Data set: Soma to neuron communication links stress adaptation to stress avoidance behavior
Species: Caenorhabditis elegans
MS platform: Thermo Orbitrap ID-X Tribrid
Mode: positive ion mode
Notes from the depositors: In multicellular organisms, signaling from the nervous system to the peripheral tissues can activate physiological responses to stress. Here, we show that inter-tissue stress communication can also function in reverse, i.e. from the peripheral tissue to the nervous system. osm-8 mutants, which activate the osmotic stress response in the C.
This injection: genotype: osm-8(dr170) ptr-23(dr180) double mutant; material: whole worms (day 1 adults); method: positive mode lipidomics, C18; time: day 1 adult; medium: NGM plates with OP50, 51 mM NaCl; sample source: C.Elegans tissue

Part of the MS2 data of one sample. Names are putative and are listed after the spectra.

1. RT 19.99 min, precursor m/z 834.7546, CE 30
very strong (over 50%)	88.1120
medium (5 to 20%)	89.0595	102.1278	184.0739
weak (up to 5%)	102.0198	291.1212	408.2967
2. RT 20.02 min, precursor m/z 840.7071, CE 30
very strong (over 50%)	95.0853 [C7H11+]	521.4568 [C33H61O4+]
strong (20 to 50%)	91.0540 [C7H7+]	93.0697 [C7H9+]	105.0698 [C8H9+]	107.0853 [C8H11+]	109.1011 [C8H13+]	119.0851 [C9H11+]	121.1009 [C9H13+]	131.0854 [C10H11+]	135.1164 [C10H15+]	145.1012 [C11H13+]	161.1322 [C12H17+]	201.1633 [C15H21+]	583.4725 [C38H63O4+]
medium (5 to 20%)	97.1010 [C7H13+]	123.1165 [C9H15+]	133.1012 [C10H13+]	159.1162 [C12H15+]	519.4399 [C33H59O4+]	547.4702 [C35H63O4+]	575.4998
3. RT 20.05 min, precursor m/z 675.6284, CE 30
very strong (over 50%)	83.0854 [C6H11+]	97.1010 [C7H13+]	111.1166 [C8H15+]
strong (20 to 50%)	71.0854 [C5H11+]	85.1010 [C6H13+]	125.1322 [C9H17+]
medium (5 to 20%)	81.0698 [C6H9+]	95.0852 [C7H11+]	109.1008 [C8H13+]	121.1008 [C9H13+]	123.1166 [C9H15+]	133.1013 [C10H13+]	135.1165 [C10H15+]	137.1328 [C10H17+]	139.1479 [C10H19+]	147.1165 [C11H15+]	161.1327 [C12H17+]	163.1488 [C12H19+]	165.1278 [C11H17O+]	175.1476 [C13H19+]	245.2262 [C18H29+]	263.2368 [C18H31O+]
4. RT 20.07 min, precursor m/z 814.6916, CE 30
very strong (over 50%)	519.4406 [C33H59O4+]	545.4561 [C35H61O4+]	573.4869 [C37H65O4+]
strong (20 to 50%)	95.0854 [C7H11+]	97.1008 [C7H13+]	109.1009 [C8H13+]	121.1010 [C9H13+]	135.1166 [C10H15+]	547.4728 [C35H63O4+]
medium (5 to 20%)	93.0698 [C7H9+]	107.0853 [C8H11+]	111.1168 [C8H15+]	123.1165 [C9H15+]	133.1011 [C10H13+]	137.1328 [C10H17+]	149.1328 [C11H17+]	191.1799 [C14H23+]	209.1902 [C14H25O+]	237.2222	263.2381	517.4280	546.4615
5. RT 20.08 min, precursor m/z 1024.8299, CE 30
very strong (over 50%)	617.5499 [C40H73O4+]
strong (20 to 50%)	310.3102 [C20H40NO+]
medium (5 to 20%)	109.1010 [C8H13+]	265.2523 [C18H33O+]	618.5545
weak (up to 5%)	107.0854	111.1166	113.0958	121.1012	123.1167 [C9H15+]	135.1172 [C10H15+]	149.1328	163.1486	247.2419	261.2585	279.2686	311.3114	324.3256	339.2912	408.2858	421.0269	603.5366
6. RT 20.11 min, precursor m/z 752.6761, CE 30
very strong (over 50%)	467.4095 [C29H55O4+]	493.4247 [C31H57O4+]	521.4571 [C33H61O4+]
strong (20 to 50%)	81.0697 [C6H9+]	83.0854 [C6H11+]	88.1120	95.0853 [C7H11+]	97.1011 [C7H13+]	109.1010 [C8H13+]	123.1167 [C9H15+]	453.3941 [C28H53O4+]	481.4257 [C30H57O4+]	507.4438	535.4719 [C34H63O4+]	549.4889
medium (5 to 20%)	111.1169 [C8H15+]	121.1013 [C9H13+]	135.1171 [C10H15+]	151.1479 [C11H19+]	495.4416	563.5021 [C36H67O4+ (loss of C10H23NO2)]	577.5193 [C37H69O4+ (loss of C9H21NO2)]
7. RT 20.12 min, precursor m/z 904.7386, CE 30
very strong (over 50%)	95.0853 [C7H11+]	121.1010 [C9H13+]	131.0853 [C10H11+]	201.1635 [C15H21+]	325.2734 [C20H37O3+]	585.4879 [C38H65O4+]
strong (20 to 50%)	105.0697 [C8H9+]	107.0853 [C8H11+]	109.1008 [C8H13+]	117.0696 [C9H9+]	119.0852 [C9H11+]	133.1010 [C10H13+]	135.1167 [C10H15+]	145.1010 [C11H13+]	147.1168 [C11H15+]	159.1167 [C12H15+]	161.1322 [C12H17+]	163.1478 [C12H19+]	173.1322 [C13H17+]	267.2106 [C20H27+]	609.4883 [C40H65O4+]	619.4691
8. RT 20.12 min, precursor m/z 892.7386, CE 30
very strong (over 50%)	573.4874 [C37H65O4+]
strong (20 to 50%)	95.0852 [C7H11+]	109.1008 [C8H13+]	119.0853 [C9H11+]	121.1008 [C9H13+]	131.0854 [C10H11+]	135.1167 [C10H15+]	201.1637 [C15H21+]
medium (5 to 20%)	105.0698 [C8H9+]	107.0853 [C8H11+]	117.0696 [C9H9+]	123.1166 [C9H15+]	133.1010 [C10H13+]	145.1015 [C11H13+]	149.1322 [C11H17+]	159.1168 [C12H15+]	161.1324 [C12H17+]	173.1323 [C13H17+]	311.2579 [C19H35O3+]	337.2739 [C21H37O3+]	595.4681	621.4891
9. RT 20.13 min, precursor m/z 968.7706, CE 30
very strong (over 50%)	105.0696 [C8H9+]	107.0851 [C8H11+]	117.0696 [C9H9+]	119.0852 [C9H11+]	121.1009 [C9H13+]	131.0852 [C10H11+]	133.1015 [C10H13+]	145.1017 [C11H13+]	185.1331 [C14H17+]	201.1635 [C15H21+]	365.3064 [C26H39N+•]	649.5172 [C43H69O4+]
strong (20 to 50%)	109.1014 [C8H13+]	135.1172 [C10H15+]	147.1169 [C11H15+]	157.1017 [C12H13+]	159.1171 [C12H15+]	161.1328 [C12H17+]	173.1325 [C13H17+]	310.3116	363.2895 [C23H39O3+]	647.5109 [C39H69NO6+•]
10. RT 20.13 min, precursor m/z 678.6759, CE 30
very strong (over 50%)	83.0854 [C6H11+]	95.0853 [C7H11+]	97.1009 [C7H13+]	109.1009 [C8H13+]	111.1166 [C8H15+]	123.1166 [C9H15+]
strong (20 to 50%)	81.0698 [C6H9+]	125.1322 [C9H17+]	137.1323 [C10H17+]	151.1475 [C11H19+]	265.2531 [C18H33O+]	361.3827 [C26H49+]	379.3944
medium (5 to 20%)	85.1012 [C6H13+]	88.1122	135.1172 [C10H15+]	139.1479 [C10H19+]	165.1641 [C12H21+]	179.1793 [C13H23+]	221.2263 [C16H29+]	247.2415 [C18H31+]	297.3141 [C20H41O+]
11. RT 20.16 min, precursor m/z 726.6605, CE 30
very strong (over 50%)	88.1121	453.3901	467.4099 [C29H55O4+]	481.4239 [C30H57O4+]
strong (20 to 50%)	109.1011 [C8H13+]	206.0574	260.1283	435.9820	526.3378
12. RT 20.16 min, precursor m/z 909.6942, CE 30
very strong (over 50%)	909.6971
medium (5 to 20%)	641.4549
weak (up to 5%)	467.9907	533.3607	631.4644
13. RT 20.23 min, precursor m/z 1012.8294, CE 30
very strong (over 50%)	605.5507 [C39H73O4+]
strong (20 to 50%)	310.3103 [C20H40NO+]
medium (5 to 20%)	109.1013 [C8H13+]	606.5494
weak (up to 5%)	106.1003	111.1168	123.1165	135.1173	137.1326	149.1326	165.1645	173.8768	265.2528	267.2702	324.3282	408.2883	493.8328	591.5392	605.4218	605.6782	883.7305	951.7804
14. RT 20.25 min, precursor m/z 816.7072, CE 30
very strong (over 50%)	559.4720 [C36H63O4+]
strong (20 to 50%)	95.0853 [C7H11+]	109.1009 [C8H13+]	121.1009 [C9H13+]	135.1166 [C10H15+]	519.4406 [C33H59O4+]	531.4408 [C34H59O4+]	547.4714 [C35H63O4+]	587.5038 [C38H67O4+]
medium (5 to 20%)	93.0697 [C7H9+]	97.1010 [C7H13+]	107.0853 [C8H11+]	123.1166 [C9H15+]	149.1324 [C11H17+]	205.1951 [C15H25+]	223.2056 [C15H27O+]	297.2422 [C18H33O3+]	325.2736 [C20H37O3+]	337.2740 [C21H37O3+]	521.4551 [C33H61O4+]	549.4865 [C35H65O4+]	560.4747
15. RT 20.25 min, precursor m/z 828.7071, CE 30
very strong (over 50%)	91.0542 [C7H7+]	95.0853 [C7H11+]	109.1012 [C8H13+]	121.1012 [C9H13+]	135.1171 [C10H15+]	509.4543 [C32H61O4+]	535.4700 [C34H63O4+]	543.4438	561.4857 [C36H65O4+]
strong (20 to 50%)	93.0699 [C7H9+]	97.1012 [C7H13+]	107.0857 [C8H11+]	119.0857 [C9H11+]	123.1173 [C9H15+]	131.0853 [C10H11+]	133.1013 [C10H13+]	159.1169 [C12H15+]	161.1322 [C12H17+]	211.2051 [C14H27O+]	325.2741 [C20H37O3+]	571.4751	583.4707 [C38H63O4+]
16. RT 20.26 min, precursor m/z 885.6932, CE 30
very strong (over 50%)	885.6924 [C56H94NaO6+ precursor]
medium (5 to 20%)	583.4702
weak (up to 5%)	95.0849 [C7H11+]	561.4840 [C34H66NaO4+]	605.4599	643.4669 [C41H64NaO4+]	712.9670
17. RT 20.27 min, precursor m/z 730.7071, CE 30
very strong (over 50%)	88.1120	95.0854 [C7H11+]	109.1013 [C8H13+]	339.2892 [C21H39O3+]
strong (20 to 50%)	110.8846
18. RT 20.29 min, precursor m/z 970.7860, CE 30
very strong (over 50%)	107.0855 [C8H11+]	131.0856 [C10H11+]	133.1012 [C10H13+]	159.1165 [C12H15+]	647.5029 [C43H67O4+]	651.5367 [C46H69NO+•]
strong (20 to 50%)	105.0697 [C8H9+]	119.0855 [C9H11+]	121.1015 [C9H13+]	135.1169 [C10H15+]	145.1008 [C11H13+]	147.1170 [C11H15+]	161.1315 [C12H17+]	173.1331 [C13H17+]	175.1482 [C13H19+]	201.1643 [C15H21+]	363.2905 [C26H37N+•]	400.2975 [C26H40O3+•]	429.0936	563.5417 [C40H69N+•]	577.5553 [C38H73O3+]	966.3427
19. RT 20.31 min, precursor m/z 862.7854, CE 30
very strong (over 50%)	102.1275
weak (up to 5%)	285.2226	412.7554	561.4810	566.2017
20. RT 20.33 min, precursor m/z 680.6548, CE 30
very strong (over 50%)	83.0854 [C6H11+]	97.1009 [C7H13+]	111.1166 [C8H15+]
strong (20 to 50%)	85.1010 [C6H13+]	125.1322 [C9H17+]	251.2366 [C17H31O+]
medium (5 to 20%)	81.0699 [C6H9+]	88.1120	95.0854 [C7H11+]	109.1010 [C8H13+]	121.1011 [C9H13+]	135.1166 [C10H15+]	139.1479 [C10H19+]	149.1331 [C11H17+]	153.1279 [C10H17O+]	163.1483 [C12H19+]	233.2268 [C17H29+]	495.2661
weak (up to 5%)	99.1168 [C7H15+]	139.1124 [C9H15O+]	167.1432 [C11H19O+]	551.3297
21. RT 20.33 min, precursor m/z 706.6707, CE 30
very strong (over 50%)	83.0856 [C6H11+]	95.0858 [C7H11+]	97.1011 [C7H13+]	109.1010 [C8H13+]	111.1168 [C8H15+]	123.1169 [C9H15+]	245.2266 [C18H29+]	263.2372 [C18H31O+]
strong (20 to 50%)	81.0699 [C6H9+]	85.1011 [C6H13+]	121.1010 [C9H13+]	137.1329 [C10H17+]	147.1171 [C11H15+]	175.1489	413.1356	495.2693	551.3355	564.5026	589.9364
22. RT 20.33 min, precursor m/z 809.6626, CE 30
very strong (over 50%)	809.6630 [C50H90NaO6+ precursor]
medium (5 to 20%)	89.9632	555.4380 [C34H60NaO4+]	583.4694
weak (up to 5%)	95.0851 [C7H11+]	121.1012 [C9H13+]	123.1158 [C9H15+]	135.1167 [C10H15+]	386.3480	519.4434	527.4039	533.4573	541.4241 [C35H57O4+]	547.4689 [C33H64NaO4+]	561.4861	562.4917	569.4533 [C35H62NaO4+]
23. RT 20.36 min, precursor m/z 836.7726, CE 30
very strong (over 50%)	88.1120
strong (20 to 50%)	549.4857 [C35H65O4+]
medium (5 to 20%)	92.9655	95.0858 [C7H11+]	102.1274	109.1005 [C8H13+]	431.2794	441.4251	560.4797	577.5215	666.1799
24. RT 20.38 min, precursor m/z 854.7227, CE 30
very strong (over 50%)	535.4718 [C34H63O4+]
strong (20 to 50%)	91.0543 [C7H7+]	95.0855 [C7H11+]	109.1010 [C8H13+]	121.1008 [C9H13+]	131.0853 [C10H11+]	135.1170 [C10H15+]	145.1012 [C11H13+]	201.1639 [C15H21+]	569.4537	589.5181 [C38H69O4+]
medium (5 to 20%)	93.0696 [C7H9+]	105.0699 [C8H9+]	107.0855 [C8H11+]	117.0694 [C9H9+]	119.0850 [C9H11+]	123.1170 [C9H15+]	133.1016 [C10H13+]	159.1171 [C12H15+]	173.1330 [C13H17+]	267.2104 [C20H27+]	325.2747
25. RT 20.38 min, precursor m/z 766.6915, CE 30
very strong (over 50%)	88.1119	481.4254 [C30H57O4+]	507.4406 [C32H59O4+]	521.4564 [C33H61O4+]	549.4877 [C35H65O4+]
strong (20 to 50%)	81.0698 [C6H9+]	95.0853 [C7H11+]	109.1009 [C8H13+]	535.4727 [C34H63O4+]
medium (5 to 20%)	83.0855 [C6H11+]	85.1010 [C6H13+]	89.1151	97.1010 [C7H13+]	111.1165 [C8H15+]	123.1165 [C9H15+]	135.1169 [C10H15+]	183.1742 [C12H23O+]	211.2042	467.4088 [C29H55O4+]	493.4252 [C31H57O4+]	495.4407 [C31H59O4+]	509.4552 [C32H61O4+]

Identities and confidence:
1 (834.7546): Ion formula C52H100NO6+; adduct and structure open. Class: Glycerolipids. Estimated probability 0.98.
2 (840.7071): Level 3: TG 50:6 | C53H90O6 | [M+NH4]+.
3 (675.6284): Tentative composition C44H83O4+. Estimated probability 0.55.
4 (814.6916): Tentative composition C51H92NO6+.
5 (1024.8299): C60H115NO9P+; most likely C60H114NO9P as [M+H]+. No structure assigned. Class: Glycerophospholipids.
Ranked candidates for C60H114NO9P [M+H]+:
  CCCCCCCCC=CCCCCCCCC(=O)OC(COC(=O)CCCCCCCC=CCCCCCCCCC)COP(=O)(O)OCCNC(=O)CCCCCCCCCCCCCCCCC (in silico) 6%
  CCCCCCCCC=CCCCCCCCC(=O)OCC(COP(=O)(O)OCCNC(=O)CCCCCCCCCCCCCCCCC)OC(=O)CCCCCCCC=CCCCCCCCCC (in silico) 5%
  not listed 89%
6 (752.6761): Ion formula C46H90NO6+; adduct and structure open. Class: Glycerolipids.
7 (904.7386): [M+NH4]+ of TG 55:9, C58H94O6 (rule-based lipid annotation).
8 (892.7386): [M+NH4]+ of TG 54:8, C57H94O6 (rule-based lipid annotation).
9 (968.7706): Ion formula C63H102NO6+; adduct and structure open. Class: Glycerolipids.
10 (678.6759): C44H88NO3+; most likely C44H84O3 as [M+NH4]+. No structure assigned. Estimated probability 0.96.
11 (726.6605): Ion formula C44H88NO6+; adduct and structure open. Class: Glycerolipids. Estimated probability 0.95.
12 (909.6942): Tentative composition C58H94NaO6+.
13 (1012.8294): C59H115NO9P+; most likely C59H114NO9P as [M+H]+. No structure assigned. Class: Glycerophospholipids.
Ranked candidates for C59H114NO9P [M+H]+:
  CCCCCCCCC=CCCCCCCCC(=O)OC(COC(=O)CCCCCCCCCCCCCCCCC)COP(=O)(O)OCCNC(=O)CCCCCCCCCCCCCCCCC 45%
  CCCCCCCCC=CCCCCCCCCCCCCCCCC(=O)OC(COC(=O)CCCCCCCCC)COP(=O)(O)OCCNC(=O)CCCCCCCCCCCCCCCCC 3%
  not listed 52%
14 (816.7072): Lipid: TG 48:4 (C51H90O6, [M+NH4]+).
15 (828.7071): Ion formula C52H94NO6+; adduct and structure open. Class: Glycerolipids. Estimated probability 1.00.
16 (885.6932): C56H94NaO6+; most likely C56H94O6 as [M+Na]+. No structure assigned. Class: Glycerolipids. Estimated probability 0.96.
17 (730.7071): Level 4: C48H92NO3+.
18 (970.7860): Ion formula C63H104NO6+; adduct and structure open. Class: Glycerolipids.
19 (862.7854): Ion formula C54H104NO6+; adduct and structure open. Class: Glycerolipids. Estimated probability 0.90.
20 (680.6548): Ion formula C43H86NO4+; adduct and structure open. Estimated probability 0.99.
21 (706.6707): Tentative composition C45H88NO4+. Another ion of the same compound would help confirm this. Estimated probability 0.73.
22 (809.6626): C50H90NaO6+; most likely C50H90O6 as [M+Na]+. No structure assigned. Class: Glycerolipids.
23 (836.7726): Ion formula C52H102NO6+; adduct and structure open. Class: Glycerolipids.
24 (854.7227): C54H96NO6+; most likely C54H92O6 as [M+NH4]+. No structure assigned. Class: Glycerolipids. Estimated probability 0.99.
25 (766.6915): Ion formula C47H92NO6+; adduct and structure open. Class: Glycerolipids.
